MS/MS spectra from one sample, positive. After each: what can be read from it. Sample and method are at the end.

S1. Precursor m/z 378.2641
dominant (>30%): [346.2384 [C21H32NO3+ loss of CH4O] 329.1753 81.0706 [C6H9+]]
intermediate (5-30%): [361.2012 343.1907 329.1382 311.1649 301.1803 [C19H25O3+ loss of C3H11NO] 297.1487 283.1695 [C19H23O2+ loss of C3H13NO2] 269.1540 269.1176 161.1329 [C12H17+] 133.1014 [C10H13+] 119.0859 [C9H11+] 105.0703 [C8H9+] 95.0861 [C7H11+] 93.0706 [C7H9+]]
Best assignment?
The ion is C22H36NO4+. Estimated probability 0.97. tR 606 s.

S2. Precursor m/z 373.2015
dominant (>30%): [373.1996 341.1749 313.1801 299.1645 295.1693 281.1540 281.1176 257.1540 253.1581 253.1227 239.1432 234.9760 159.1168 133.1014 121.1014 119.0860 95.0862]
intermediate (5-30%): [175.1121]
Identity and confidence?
No annotation. tR 608 s.

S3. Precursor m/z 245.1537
dominant (>30%): [245.1538 [C16H21O2+ precursor] 149.0963 [C10H13O+ loss of C6H8O]]
intermediate (5-30%): [227.1434 [C16H19O+ loss of H2O] 212.1196 [C15H16O+•] 209.1331 [C16H17+ loss of 2 H2O] 199.1482 [C15H19+ loss of CH2O2] 187.1119 [C13H15O+ loss of C3H6O] 185.1328 [C14H17+ loss of C2H4O2] 171.1166 [C13H15+ loss of C3H6O2] 170.1090 [C13H14+•] 161.0963 [C11H13O+ loss of C5H8O] 157.1015 [C12H13+ loss of C4H8O2] 143.0858 [C11H11+] 137.0963 [C9H13O+] 121.0650 [C8H9O+] 109.0653 [C7H9O+]]
minor (<5%): [185.0966 [C13H13O+ loss of C3H8O] 121.1012 [C9H13+]]
Annotation?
The ion is C16H21O2+. Estimated probability 1.00. tR 612 s.

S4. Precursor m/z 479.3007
dominant (>30%): [193.1589 [C13H21O+] 145.1013 [C11H13+] 109.1016 [C8H13+] 83.0498 [C5H7O+]]
intermediate (5-30%): [229.1226 [C15H17O2+] 205.1223 [C13H17O2+] 201.1276 [C14H17O+] 187.1121 [C13H15O+] 159.1170 [C12H15+] 151.1120 [C10H15O+] 133.0651 [C9H9O+] 123.1170 [C9H15+] 121.1014 [C9H13+] 109.0652 [C7H9O+] 107.0860 [C8H11+] 105.0703 [C8H9+] 93.0705 [C7H9+] 81.0705 [C6H9+]]
Identity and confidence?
The ion is C27H43O7+. Estimated probability 1.00. tR 617 s.

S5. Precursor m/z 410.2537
dominant (>30%): [361.2028 [C21H29O5+ loss of CH7NO] 343.1909 [C21H27O4+ loss of CH9NO2] 329.1752 [C20H25O4+ loss of C2H11NO2] 315.1957 [C20H27O3+ loss of C2H9NO3] 311.1642 [C20H23O3+ loss of C2H13NO3] 293.1759 [C17H25O4+] 283.1696 [C19H23O2+] 269.1535 261.1486 [C16H21O3+] 233.1539 [C15H21O2+] 217.1222 [C14H17O2+] 215.1431 [C15H19O+] 163.1120 [C11H15O+] 157.1012 [C12H13+]]
intermediate (5-30%): [301.1803 [C19H25O3+] 265.1812 [C16H25O3+] 243.1380 145.1013 [C11H13+]]
Best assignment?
Ion C22H36NO6+, likely [M+NH4]+ of C22H32O6; structure open. Estimated probability 0.99. tR 618 s.
Ranked candidates for C22H32O6 [M+NH4]+: COC(=O)CC1(C)C(C(C)(C)C(=O)OC)CCC23CC(C)=CC2OC(=O)CC13, p=6%; COC(=O)CC(C)C(=O)CC1C(C)=CC(=O)C2C(C)(C(=O)OC)CCCC12C, p=4%; other, p=90%

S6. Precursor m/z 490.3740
dominant (>30%): [490.3734 [C26H52NO7+ precursor] 104.1074 [C5H14NO+]]
intermediate (5-30%): [132.1021 [C6H14NO2+]]
Which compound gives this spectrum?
The ion is C26H52NO7+. Estimated probability 0.99. tR 619 s.

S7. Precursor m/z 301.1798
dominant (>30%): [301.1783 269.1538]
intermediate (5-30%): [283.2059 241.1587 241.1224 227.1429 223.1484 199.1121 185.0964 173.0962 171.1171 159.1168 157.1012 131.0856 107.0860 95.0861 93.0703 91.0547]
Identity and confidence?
No annotation. tR 620 s.

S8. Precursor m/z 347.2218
dominant (>30%): [347.2229 [C21H31O4+ precursor] 329.2107 315.1957 [C20H27O3+ loss of CH4O] 297.1842 287.2007 [C19H27O2+ loss of C2H4O2] 287.1642 [C18H23O3+ loss of C3H8O] 269.1903 [C19H25O+ loss of C2H6O3] 259.1694 [C17H23O2+ loss of C4H8O2] 255.1384 227.1434 [C16H19O+] 213.1275 [C15H17O+] 157.1012 [C12H13+]]
intermediate (5-30%): [185.1329 [C14H17+] 171.1168 [C13H15+] 133.1012 [C10H13+] 121.1015 [C9H13+] 119.0857 [C9H11+] 107.0860 [C8H11+]]
Which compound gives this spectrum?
The ion is C21H31O4+. Estimated probability 1.00. tR 624 s.
Ranked candidates for C21H30O4 [M+H]+: COC(=O)C1=CC23CC(C)CCC2C2(C)CCC(C(C)C)C(=O)C12O3, p=10%; other, p=90%

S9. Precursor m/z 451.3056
dominant (>30%): [145.1013 [C11H13+] 143.0704 [C7H11O3+] 133.1016 [C10H13+] 121.1014 [C9H13+] 119.0859 [C9H11+] 107.0861 [C8H11+] 95.0861 [C7H11+] 93.0704 [C7H9+]]
intermediate (5-30%): [433.2988 173.0966 [C12H13O+] 159.1168 [C12H15+] 137.0962 [C9H13O+] 135.0808 [C9H11O+] 125.0599 [C7H9O2+] 109.1014 [C8H13+] 83.0497 [C5H7O+] 81.0706 [C6H9+] 79.0549 [C6H7+]]
Which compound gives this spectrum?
Ion C26H43O6+, likely [M+H]+ of C26H42O6; structure open. Estimated probability 0.82. tR 626 s.

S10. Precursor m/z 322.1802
dominant (>30%): [278.1904 [C20H24N+ loss of CO2]]
intermediate (5-30%): [304.1702 [C21H22NO+ loss of H2O] 286.1592 [C21H20N+ loss of 2 H2O]]
minor (<5%): [276.1752 [C20H22N+ loss of CH2O2] 271.1348]
What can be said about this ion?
Ion C21H24NO2+, likely [M+H]+ of C21H23NO2; structure open. Estimated probability 0.94. tR 626 s.

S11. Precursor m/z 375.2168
dominant (>30%): [311.1640 [C20H23O3+ loss of C2H8O2] 191.0703 [C11H11O3+] 139.0754 [C8H11O2+] 111.0808 [C7H11O+]]
intermediate (5-30%): [343.1906 [C21H27O4+ loss of CH4O] 315.1953 [C20H27O3+ loss of C2H4O2] 297.1853 [C20H25O2+ loss of C2H6O3] 293.1535 [C20H21O2+ loss of C2H10O3] 283.1693 [C19H23O2+ loss of C3H8O3] 269.1537 [C18H21O2+] 265.1587 [C19H21O+] 223.1485 [C17H19+] 171.1018 [C9H15O3+] 163.0754 [C10H11O2+] 157.1013 [C12H13+] 149.0599 [C9H9O2+] 133.1012 [C10H13+] 119.0858 [C9H11+]]
Best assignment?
The ion is C22H31O5+. Estimated probability 1.00. tR 627 s.

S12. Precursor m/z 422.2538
dominant (>30%): [345.2061 [C21H29O4+ loss of C2H7NO2] 313.1800 [C20H25O3+] 143.0704 [C7H11O3+] 115.0757 [C6H11O2+]]
intermediate (5-30%): [373.2006 355.1908 [C22H27O4+ loss of CH9NO2] 341.1749 [C21H25O4+ loss of C2H11NO2] 323.1648 [C21H23O3+ loss of C2H13NO3] 281.1540 253.1583 247.1317 223.0965 [C12H15O4+] 203.1065 [C13H15O2+] 195.1014 [C11H15O3+] 187.1119 [C13H15O+] 163.1118 [C11H15O+] 163.0756 [C10H11O2+] 135.0806 [C9H11O+]]
Annotation?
Ion C23H36NO6+, likely [M+NH4]+ of C23H32O6; structure open. Estimated probability 0.93. tR 628 s.

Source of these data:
Source given for the study: environmental samples
MS platform: Q Exactive
Preparation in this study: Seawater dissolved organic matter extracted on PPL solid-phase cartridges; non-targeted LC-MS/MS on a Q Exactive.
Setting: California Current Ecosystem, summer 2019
Extract: PPL solid-phase extraction
Material: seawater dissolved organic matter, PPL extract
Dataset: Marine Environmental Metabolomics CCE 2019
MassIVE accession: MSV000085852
